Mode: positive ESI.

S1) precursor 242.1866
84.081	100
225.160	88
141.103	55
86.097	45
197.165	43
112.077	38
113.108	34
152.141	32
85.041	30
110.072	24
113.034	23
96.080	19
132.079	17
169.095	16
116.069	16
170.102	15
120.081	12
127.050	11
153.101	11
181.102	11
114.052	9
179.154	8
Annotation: Ion formula C12H24N3O2+; adduct and structure open. Estimated probability 0.98. Observed at 80 s.
Peak formulas, by exact mass: 84.081 C5H10N+ | 85.041 C3H5N2O+ | 86.097 C5H12N+ | 96.080 C6H10N+ | 113.034 C4H5N2O2+ | 113.108 C6H13N2+ | 120.081 C8H10N+ | 127.050 C5H7N2O2+ | 141.103 C7H13N2O+ | 153.101 C8H13N2O+ (loss of C4H11NO) | 179.154 C11H19N2+ (loss of CH5NO2) | 197.165 C11H21N2O+ (loss of CH3NO) | 225.160 C12H21N2O2+ (loss of NH3)
Structure candidates for C12H23N3O2 [M+H]+, most likely first: 0.34 3-(4-aminobutyl)-6-(2-methylpropyl)piperazine-2,5-dione, CC(C)CC1NC(=O)C(CCCCN)NC1=O | 0.12 3-(4-aminobutyl)-6-[(2S)-butan-2-yl]piperazine-2,5-dione, CCC(C)C1NC(=O)C(CCCCN)NC1=O (in silico) | 0.54 none of these

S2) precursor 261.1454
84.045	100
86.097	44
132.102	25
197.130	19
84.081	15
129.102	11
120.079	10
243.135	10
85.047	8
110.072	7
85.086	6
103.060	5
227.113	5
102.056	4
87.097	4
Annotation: C11H21N2O5+; most likely C11H20N2O5 as [M+H]+. No structure assigned. Class: Carboxylic acids and derivatives. Estimated probability 0.95. Observed at 85 s.
Peak formulas, by exact mass: 84.045 C4H6NO+ | 84.081 C5H10N+ | 86.097 C5H12N+ | 102.056 C4H8NO2+ | 129.102 C6H13N2O+ | 132.102 C6H14NO2+ | 243.135 C11H19N2O4+ (loss of H2O)
Structure candidates for C11H20N2O5 [M+H]+, most likely first: 0.50 Glu-Leu, CC(C)CC(NC(=O)C(N)CCC(=O)O)C(=O)O | 0.04 glutamylisoleucine, CCC(C)C(NC(=O)C(N)CCC(=O)O)C(=O)O | 0.46 none of these

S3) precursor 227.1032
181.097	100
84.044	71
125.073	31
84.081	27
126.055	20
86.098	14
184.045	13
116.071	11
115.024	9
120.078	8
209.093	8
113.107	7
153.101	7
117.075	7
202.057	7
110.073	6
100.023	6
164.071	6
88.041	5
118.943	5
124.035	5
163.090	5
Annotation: C10H15N2O4+; most likely C10H14N2O4 as [M+H]+. No structure assigned. Class: Carboxylic acids and derivatives. Estimated probability 0.93. Observed at 87 s.
Peak formulas, by exact mass: 84.044 C4H6NO+ | 84.081 C5H10N+ | 113.107 C6H13N2+ | 116.071 C5H10NO2+ | 126.055 C6H8NO2+ | 164.071 C9H10NO2+ (loss of CH5NO2) | 181.097 C9H13N2O2+ (loss of CH2O2) | 209.093 C10H13N2O3+ (loss of H2O)
Structure candidates for C10H14N2O4 [M+H]+, most likely first: 0.29 Cyclo(Pro-Glu), O=C(O)CCC1NC(=O)C2CCCN2C1=O | 0.05 PyroGlu-Pro, O=C1CCC(C(=O)N2CCCC2C(=O)O)N1 | 0.66 none of these

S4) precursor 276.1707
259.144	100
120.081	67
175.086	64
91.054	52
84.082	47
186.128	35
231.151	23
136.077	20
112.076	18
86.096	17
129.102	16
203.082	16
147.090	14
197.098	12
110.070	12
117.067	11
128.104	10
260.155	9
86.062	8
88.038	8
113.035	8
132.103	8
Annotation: Ion formula C15H22N3O2+; adduct and structure open. Class: Carboxylic acids and derivatives. Estimated probability 1.00. Observed at 88 s.
Peak formulas, by exact mass: 86.096 C5H12N+ | 91.054 C7H7+ | 112.076 C6H10NO+ | 113.035 C4H5N2O2+ | 117.067 C4H9N2O2+ | 120.081 C8H10N+ | 129.102 C6H13N2O+ | 175.086 C10H11N2O+ | 186.128 C13H16N+ (loss of C2H6N2O2) | 203.082 C11H11N2O2+ (loss of C4H11N) | 259.144 C15H19N2O2+ (loss of NH3)
Structure candidates for C15H21N3O2 [M+H]+, most likely first: 0.41 3-(4-aminobutyl)-6-benzylpiperazine-2,5-dione, NCCCCC1NC(=O)C(Cc2ccccc2)NC1=O | 0.59 none of these

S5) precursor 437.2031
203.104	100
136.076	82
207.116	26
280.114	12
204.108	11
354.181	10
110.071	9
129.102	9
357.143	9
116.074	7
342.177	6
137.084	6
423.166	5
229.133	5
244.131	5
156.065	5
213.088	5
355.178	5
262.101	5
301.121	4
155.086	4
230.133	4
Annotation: C20H29N4O7+; most likely C20H28N4O7 as [M+H]+. No structure assigned. Class: Polypeptides. Estimated probability 0.95. Observed at 93 s.
Peak formulas, by exact mass: 110.071 C5H8N3+ | 129.102 C6H13N2O+ | 136.076 C8H10NO+ | 155.086 C12H11+ | 156.065 C7H10NO3+ | 203.104 C8H15N2O4+ | 207.116 C16H15+ | 213.088 C9H13N2O4+ | 229.133 C14H17N2O+ | 280.114 C9H18N3O7+ | 355.178 C19H23N4O3+ (loss of CH6O4) | 357.143 C19H21N2O5+ (loss of CH8N2O2)

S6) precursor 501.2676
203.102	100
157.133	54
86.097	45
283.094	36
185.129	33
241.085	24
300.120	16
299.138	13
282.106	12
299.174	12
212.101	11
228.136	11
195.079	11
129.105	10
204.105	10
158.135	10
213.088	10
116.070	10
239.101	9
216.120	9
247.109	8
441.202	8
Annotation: C21H37N6O8+; most likely C21H36N6O8 as [M+H]+. No structure assigned. Estimated probability 0.95. Observed at 95 s.
Peak formulas, by exact mass: 86.097 C5H12N+ | 116.070 C5H10NO2+ | 157.133 C8H17N2O+ | 185.129 C9H17N2O2+ | 195.079 C12H9N3+• | 203.102 C8H15N2O4+ | 241.085 C15H13O3+ | 299.174 C18H23N2O2+ | 300.120 C12H18N3O6+

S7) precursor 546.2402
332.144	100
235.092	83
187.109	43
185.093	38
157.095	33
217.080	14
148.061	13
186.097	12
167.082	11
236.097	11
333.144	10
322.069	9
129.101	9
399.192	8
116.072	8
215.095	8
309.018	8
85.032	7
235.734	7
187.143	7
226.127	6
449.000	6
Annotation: C22H36N5O11+; most likely C22H35N5O11 as [M+H]+. No structure assigned. Class: Polypeptides. Estimated probability 0.93. Observed at 101 s.
Peak formulas, by exact mass: 167.082 C8H11N2O2+ | 185.093 C8H13N2O3+ | 187.109 C8H15N2O3+ | 217.080 C6H11N5O4+• | 235.092 C8H15N2O6+ | 332.144 C13H22N3O7+ | 333.144 C17H21N2O5+
Structure candidates for C22H35N5O11 [M+H]+, most likely first: 0.22 CC(C)C(NC(=O)C(N)CC(=O)O)C(=O)N1CCCC1C(=O)NC(CO)C(=O)NC(CCC(=O)O)C(=O)O (in silico) | 0.78 none of these

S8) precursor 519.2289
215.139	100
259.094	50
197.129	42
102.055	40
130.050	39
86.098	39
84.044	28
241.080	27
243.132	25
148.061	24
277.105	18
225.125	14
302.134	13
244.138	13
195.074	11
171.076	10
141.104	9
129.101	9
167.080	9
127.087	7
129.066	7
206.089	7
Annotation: C21H35N4O11+; most likely C21H34N4O11 as [M+H]+. No structure assigned. Class: Polypeptides. Estimated probability 0.96. Observed at 108 s.
Peak formulas, by exact mass: 84.044 C4H6NO+ | 102.055 C4H8NO2+ | 127.087 C6H11N2O+ | 129.066 C5H9N2O2+ | 130.050 C5H8NO3+ | 148.061 C5H10NO4+ | 171.076 C7H11N2O3+ | 197.129 C10H17N2O2+ | 215.139 C10H19N2O3+ | 225.125 C14H15N3+• | 259.094 C10H15N2O6+ | 277.105 C13H15N3O4+• | 302.134 C12H20N3O6+
Structure candidates for C21H34N4O11 [M+H]+, most likely first: 0.15 CC(C)CC(NC(=O)C(N)CCC(=O)O)C(=O)NC(CCC(=O)O)C(=O)NC(CCC(=O)O)C(=O)O (in silico) | 0.85 none of these

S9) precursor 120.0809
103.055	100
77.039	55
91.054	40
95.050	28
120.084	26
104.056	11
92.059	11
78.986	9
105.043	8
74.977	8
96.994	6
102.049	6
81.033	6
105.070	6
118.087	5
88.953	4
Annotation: Ion formula C8H10N+; adduct and structure open. Estimated probability 1.00. Observed at 111 s.
Peak formulas, by exact mass: 77.039 C6H5+ (loss of C2H5N) | 91.054 C7H7+ (loss of CH3N) | 103.055 C8H7+ (loss of NH3)

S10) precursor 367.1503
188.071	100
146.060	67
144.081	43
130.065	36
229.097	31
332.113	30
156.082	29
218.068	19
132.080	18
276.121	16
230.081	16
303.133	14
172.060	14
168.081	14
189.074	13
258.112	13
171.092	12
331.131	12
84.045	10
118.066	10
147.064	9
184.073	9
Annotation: Formula C17H22N2O7, ion [M+H]+. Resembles 1-beta-D-Glucopyranosyl-L-tryptophan (NC(Cc1cn(C2OC(CO)C(O)C(O)C2O)c2ccccc12)C(=O)O) but not peak for peak; possibly an isomer. (Nucleoside and nucleotide analogues). Observed at 113 s.
Peak formulas, by exact mass: 118.066 C8H8N+ | 130.065 C9H8N+ | 132.080 C9H10N+ | 144.081 C10H10N+ | 146.060 C9H8NO+ | 156.082 C11H10N+ | 168.081 C12H10N+ | 172.060 C7H10NO4+ | 188.071 C11H10NO2+ | 218.068 C11H10N2O3+• | 229.097 C13H13N2O2+ | 230.081 C13H12NO3+ | 258.112 C15H16NO3+ | 303.133 C16H19N2O4+ (loss of CH2O2 + H2O) | 332.113 C17H18NO6+ (loss of H2O + NH3)

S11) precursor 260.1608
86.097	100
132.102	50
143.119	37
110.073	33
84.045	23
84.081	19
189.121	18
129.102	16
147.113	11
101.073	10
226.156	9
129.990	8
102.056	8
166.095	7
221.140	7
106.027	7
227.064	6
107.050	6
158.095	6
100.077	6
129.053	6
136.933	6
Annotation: C11H22N3O4+; most likely C11H21N3O4 as [M+H]+. No structure assigned. Class: Carboxylic acids and derivatives. Estimated probability 0.94. Observed at 114 s.
Peak formulas, by exact mass: 84.045 C4H6NO+ | 84.081 C5H10N+ | 86.097 C5H12N+ | 129.102 C6H13N2O+ | 132.102 C6H14NO2+ | 147.113 C6H15N2O2+
Structure candidates for C11H21N3O4 [M+H]+, most likely first: 0.22 Gly-Ala-Ile, CCC(C)C(NC(=O)C(C)NC(=O)CN)C(=O)O | 0.06 Ala-Gly-Ile, CCC(C)C(NC(=O)CNC(=O)C(C)N)C(=O)O | 0.72 none of these

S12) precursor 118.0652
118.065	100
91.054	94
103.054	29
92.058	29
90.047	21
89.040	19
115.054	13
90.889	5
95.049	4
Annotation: Ion formula C8H8N+; adduct and structure open. Estimated probability 1.00. Observed at 119 s.
Peak formulas, by exact mass: 90.047 C7H6+• | 91.054 C7H7+ (loss of HCN) | 118.065 C8H8N+ (precursor)

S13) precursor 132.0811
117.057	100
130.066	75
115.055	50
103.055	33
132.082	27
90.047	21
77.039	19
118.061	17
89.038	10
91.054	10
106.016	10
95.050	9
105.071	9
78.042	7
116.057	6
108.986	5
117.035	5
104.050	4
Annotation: Ion formula C9H10N+; adduct and structure open. May be an in-source fragment. Estimated probability 1.00. Observed at 121 s.
Peak formulas, by exact mass: 77.039 C6H5+ (loss of C3H5N) | 89.038 C7H5+ (loss of C2H5N) | 90.047 C7H6+• | 91.054 C7H7+ (loss of C2H3N) | 103.055 C8H7+ (loss of CH3N) | 104.050 C7H6N+ (loss of C2H4) | 105.071 C8H9+ (loss of HCN) | 115.055 C9H7+ (loss of NH3) | 117.057 C8H7N+• | 132.082 C9H10N+ (precursor)

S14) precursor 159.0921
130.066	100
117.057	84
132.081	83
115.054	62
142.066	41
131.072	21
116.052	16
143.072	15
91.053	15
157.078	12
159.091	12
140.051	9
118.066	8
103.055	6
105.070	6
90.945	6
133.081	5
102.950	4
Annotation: C10H11N2+; most likely C10H10N2 as [M+H]+. No structure assigned. Class: Indoles and derivatives. Estimated probability 0.93. Observed at 121 s.
Peak formulas, by exact mass: 103.055 C8H7+ (loss of C2H4N2) | 105.070 C8H9+ (loss of C2H2N2) | 115.054 C9H7+ (loss of CH4N2) | 117.057 C8H7N+• | 118.066 C8H8N+ (loss of C2H3N) | 130.066 C9H8N+ (loss of CH3N) | 132.081 C9H10N+ (loss of HCN) | 159.091 C10H11N2+ (precursor)
Structure candidates for C10H10N2 [M+H]+, most likely first: 0.39 1,2,3,4-tetrahydropyrrolo[2,3-b]indole, c1ccc2c3c([nH]c2c1)NCC3 | 0.10 3-(aziridin-2-yl)-1H-indole, c1ccc2c(C3CN3)c[nH]c2c1 | 0.06 2-(1H-indol-3-yl)ethanimine, N=CCc1c[nH]c2ccccc12 | 0.45 none of these

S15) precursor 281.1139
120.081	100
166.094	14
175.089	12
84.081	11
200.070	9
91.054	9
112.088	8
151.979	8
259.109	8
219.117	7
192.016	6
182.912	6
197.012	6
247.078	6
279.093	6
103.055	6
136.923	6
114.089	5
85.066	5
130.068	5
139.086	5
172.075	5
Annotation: C13H17N2O5+; most likely C13H16N2O5 as [M+H]+. No structure assigned. Class: Carboxylic acids and derivatives. Estimated probability 0.92. Observed at 125 s.
Peak formulas, by exact mass: 84.081 C5H10N+ | 91.054 C7H7+ | 103.055 C8H7+ | 120.081 C8H10N+ | 139.086 C7H11N2O+ | 172.075 C11H10NO+ | 200.070 C12H10NO2+ (loss of CH7NO3)
Structure candidates for C13H16N2O5 [M+H]+, most likely first: 0.39 H-phe-asp-oh, NC(Cc1ccccc1)C(=O)NC(CC(=O)O)C(=O)O | 0.27 Asp-Phe, NC(CC(=O)O)C(=O)NC(Cc1ccccc1)C(=O)O | 0.04 COC(=O)C(Cc1ccccc1)NC(=O)C(N)C(=O)O | 0.30 none of these

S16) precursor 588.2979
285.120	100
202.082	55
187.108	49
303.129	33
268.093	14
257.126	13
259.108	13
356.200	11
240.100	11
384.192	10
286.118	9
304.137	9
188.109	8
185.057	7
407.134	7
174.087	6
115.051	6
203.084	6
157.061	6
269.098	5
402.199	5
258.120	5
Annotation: C24H42N7O10+; most likely C24H41N7O10 as [M+H]+. No structure assigned. Class: Carboxylic acids and derivatives. Estimated probability 0.93. Observed at 127 s.
Peak formulas, by exact mass: 115.051 C4H7N2O2+ | 157.061 C6H9N2O3+ | 174.087 C6H12N3O3+ | 187.108 C8H15N2O3+ | 202.082 C7H12N3O4+ | 240.100 C11H10N7+ | 258.120 C9H16N5O4+ | 259.108 C14H15N2O3+ | 285.120 C11H17N4O5+ | 286.118 C15H16N3O3+ | 304.137 C9H18N7O5+ | 384.192 C21H26N3O4+ | 402.199 C16H28N5O7+

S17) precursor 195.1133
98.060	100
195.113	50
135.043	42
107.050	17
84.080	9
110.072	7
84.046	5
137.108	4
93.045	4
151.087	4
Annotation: Ion formula C10H15N2O2+; adduct and structure open. Estimated probability 1.00. Observed at 131 s.
Peak formulas, by exact mass: 84.080 C5H10N+ | 93.045 C5H5N2+ | 98.060 C5H8NO+ (loss of C5H7NO) | 107.050 C7H7O+ (loss of C3H8N2O) | 135.043 C8H7O2+ (loss of C2H8N2) | 137.108 C8H13N2+ (loss of C2H2O2) | 151.087 C8H11N2O+ (loss of C2H4O) | 195.113 C10H15N2O2+ (precursor)

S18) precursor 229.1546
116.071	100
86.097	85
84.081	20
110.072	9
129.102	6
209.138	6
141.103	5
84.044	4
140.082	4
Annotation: C11H21N2O3+; most likely C11H20N2O3 as [M+H]+. No structure assigned. Class: Carboxylic acids and derivatives. Estimated probability 0.94. Observed at 132 s.
Peak formulas, by exact mass: 84.044 C4H6NO+ | 84.081 C5H10N+ | 86.097 C5H12N+ | 116.071 C5H10NO2+ | 129.102 C6H13N2O+
Structure candidates for C11H20N2O3 [M+H]+, most likely first: 0.17 H-Ile-Pro-OH, CCC(C)C(N)C(=O)N1CCCC1C(=O)O | 0.14 Leucylproline, CC(C)CC(N)C(=O)N1CCCC1C(=O)O | 0.69 none of these

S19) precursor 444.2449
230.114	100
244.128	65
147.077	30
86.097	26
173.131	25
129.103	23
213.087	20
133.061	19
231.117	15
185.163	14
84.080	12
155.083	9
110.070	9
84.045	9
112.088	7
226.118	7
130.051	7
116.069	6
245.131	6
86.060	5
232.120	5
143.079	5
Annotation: C19H34N5O7+; most likely C19H33N5O7 as [M+H]+. No structure assigned. Estimated probability 0.92. Observed at 132 s.
Peak formulas, by exact mass: 84.045 C4H6NO+ | 84.080 C5H10N+ | 86.060 C4H8NO+ | 86.097 C5H12N+ | 110.070 C5H8N3+ | 130.051 C5H8NO3+ | 133.061 C4H9N2O3+ | 147.077 C5H11N2O3+ | 213.087 C9H13N2O4+ | 226.118 C10H16N3O3+ | 230.114 C9H16N3O4+ | 244.128 C10H18N3O4+

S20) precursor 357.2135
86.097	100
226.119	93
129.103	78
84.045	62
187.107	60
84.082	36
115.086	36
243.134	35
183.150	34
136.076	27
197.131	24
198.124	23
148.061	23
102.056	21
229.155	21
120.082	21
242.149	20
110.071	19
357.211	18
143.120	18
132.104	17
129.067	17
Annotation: C16H29N4O5+; most likely C16H28N4O5 as [M+H]+. No structure assigned. Estimated probability 0.88. Observed at 141 s.
Peak formulas, by exact mass: 84.045 C4H6NO+ | 84.082 C5H10N+ | 86.097 C5H12N+ | 110.071 C5H8N3+ | 115.086 C5H11N2O+ | 129.103 C6H13N2O+ | 136.076 C8H10NO+ | 148.061 C5H10NO4+ | 183.150 C10H19N2O+ | 187.107 C8H15N2O3+ | 198.124 C9H16N3O2+ | 226.119 C10H16N3O3+ | 229.155 C11H21N2O3+ | 242.149 C11H20N3O3+ | 243.134 C11H19N2O4+ | 357.211 C16H29N4O5+ (precursor)

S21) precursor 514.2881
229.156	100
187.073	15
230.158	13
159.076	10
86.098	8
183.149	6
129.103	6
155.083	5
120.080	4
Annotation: C23H40N5O8+; most likely C23H39N5O8 as [M+H]+. No structure assigned. Estimated probability 0.92. Observed at 154 s.
Peak formulas, by exact mass: 120.080 C8H10N+ | 129.103 C6H13N2O+ | 159.076 C6H11N2O3+ | 183.149 C10H19N2O+ | 229.156 C11H21N2O3+

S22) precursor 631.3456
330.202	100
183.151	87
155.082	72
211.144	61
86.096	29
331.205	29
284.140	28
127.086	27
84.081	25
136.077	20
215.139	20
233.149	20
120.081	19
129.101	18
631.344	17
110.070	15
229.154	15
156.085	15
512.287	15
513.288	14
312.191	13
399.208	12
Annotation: C31H47N6O8+; most likely C31H46N6O8 as [M+H]+. No structure assigned. Class: Polypeptides. Estimated probability 0.93. Observed at 160 s.
Peak formulas, by exact mass: 84.081 C5H10N+ | 86.096 C5H12N+ | 110.070 C5H8N3+ | 120.081 C8H10N+ | 127.086 C6H11N2O+ | 155.082 C7H11N2O2+ | 211.144 C11H19N2O2+ | 215.139 C10H19N2O3+ | 229.154 C11H21N2O3+ | 233.149 C10H21N2O4+ | 284.140 C16H18N3O2+ | 312.191 C15H26N3O4+ | 330.202 C15H28N3O5+ | 512.287 C27H38N5O5+ | 631.344 C31H47N6O8+ (precursor)

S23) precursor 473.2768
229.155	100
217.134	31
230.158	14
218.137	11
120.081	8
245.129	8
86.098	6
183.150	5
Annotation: C25H37N4O5+; most likely C25H36N4O5 as [M+H]+. No structure assigned. Class: Polypeptides. Estimated probability 0.98. Observed at 167 s.
Peak formulas, by exact mass: 120.081 C8H10N+ | 217.134 C13H17N2O+ | 229.155 C11H21N2O3+ | 245.129 C14H17N2O2+
Structure candidates for C25H36N4O5 [M+H]+, most likely first: 0.19 CCC(C)C(NC(=O)C1CCCN1C(=O)C(Cc1ccccc1)NC(=O)C1CCCN1)C(=O)O (in silico) | 0.03 CC(C)CC(NC(=O)C1CCCN1C(=O)C(Cc1ccccc1)NC(=O)C1CCCN1)C(=O)O (in silico) | 0.78 none of these

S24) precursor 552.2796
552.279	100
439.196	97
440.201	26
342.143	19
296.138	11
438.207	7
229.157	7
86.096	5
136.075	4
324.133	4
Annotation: C27H39N5NaO6+; most likely C27H39N5O6 as [M+Na]+. No structure assigned. Class: Polypeptides. Estimated probability 0.98. Observed at 170 s.
Peak formulas, by exact mass: 86.096 C5H12N+ | 136.075 C8H10NO+ | 229.157 C14H22NaO+ | 552.279 C27H39N5NaO6+ (precursor)
Structure candidates for C27H39N5O6 [M+Na]+, most likely first: 0.48 CCC(C)C(NC(=O)C1CCCN1C(=O)C(Cc1ccccc1)NC(=O)C1CCCN1C(=O)CN)C(=O)O | 0.11 CC(C)CC(NC(=O)C1CCCN1C(=O)C(Cc1ccccc1)NC(=O)C1CCCN1C(=O)CN)C(=O)O | 0.41 none of these

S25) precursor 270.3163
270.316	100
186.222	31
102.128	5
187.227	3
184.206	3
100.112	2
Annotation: Ion formula C18H40N+; adduct and structure open. Estimated probability 1.00. Observed at 325 s.
Peak formulas, by exact mass: 100.112 C6H14N+ | 102.128 C6H16N+ | 184.206 C12H26N+ (loss of C6H14) | 186.222 C12H28N+ (loss of C6H12) | 270.316 C18H40N+ (precursor)

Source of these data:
Organism or sample type: Fusobacterium nucleatum
Mass spectrometer: maXis
Time: 72 h anaerobic incubation
Material: bacterial culture
Method: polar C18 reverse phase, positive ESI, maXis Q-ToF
Strain: Fusobacterium nucleatum CTI_06
Extract: methanol
Medium: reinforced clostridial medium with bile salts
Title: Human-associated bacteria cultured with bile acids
